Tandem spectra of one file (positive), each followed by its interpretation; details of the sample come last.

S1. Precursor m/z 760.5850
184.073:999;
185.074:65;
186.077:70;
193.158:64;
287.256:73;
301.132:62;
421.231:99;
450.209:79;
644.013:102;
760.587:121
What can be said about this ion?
Lipid: PC 34:1 (C42H82NO8P, [M+H]+). Sum composition; the individual chains are not resolved. RT = 6.3 min.
Peak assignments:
  760.587 = precursor
  287.256 = C17H35O3+
  193.158 = C13H21O+
  184.073 = C5H15NO4P+

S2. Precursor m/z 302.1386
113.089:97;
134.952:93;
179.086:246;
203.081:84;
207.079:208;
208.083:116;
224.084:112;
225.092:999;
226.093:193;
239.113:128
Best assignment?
Composition C17H20NO4+; not identified further. (p = 0.99). RT = 3.0 min.
Peak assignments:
  225.092 = C15H13O2+
  224.084 = C15H12O2+•
  207.079 = C15H11O+
  179.086 = C14H11+

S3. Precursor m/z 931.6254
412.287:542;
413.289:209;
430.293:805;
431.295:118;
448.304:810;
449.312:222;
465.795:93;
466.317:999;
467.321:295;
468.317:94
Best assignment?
Composition C52H87N2O12+; not identified further. Likely class: Steroids and steroid derivatives. (p = 1.00). RT = 4.7 min.
Peak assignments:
  468.317 = C22H46NO9+
  466.317 = C26H44NO6+
  449.312 = C23H45O8+
  448.304 = C26H42NO5+
  430.293 = C26H40NO4+

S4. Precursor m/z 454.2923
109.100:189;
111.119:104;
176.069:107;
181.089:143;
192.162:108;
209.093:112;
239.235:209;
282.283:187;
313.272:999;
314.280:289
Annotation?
Level 3: LPE 16:0 | C21H44NO7P | [M+H]+. RT = 6.1 min.
Peak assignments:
  313.272 = C19H37O3+
  239.235 = C16H31O+
  209.093 = C8H18O4P+
  181.089 = C13H11N+•
  109.100 = C8H13+

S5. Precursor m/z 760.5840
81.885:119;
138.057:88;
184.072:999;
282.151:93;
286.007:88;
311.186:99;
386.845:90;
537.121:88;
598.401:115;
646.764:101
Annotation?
Fragments are those of a phosphatidylcholine. Mass fits PC 34:1, C42H82NO8P, as [M+H]+. RT = 6.1 min.
Peak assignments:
  311.186 = C17H27O5+
  184.072 = C5H15NO4P+

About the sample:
Study organism: Pseudomonas aeruginosa group
Acquired on: maXis
Health: cystic fibrosis
Setting: pH 7
Material: sputum culture in artificial CF medium
Dataset: WinCF pH Experiments
Accession: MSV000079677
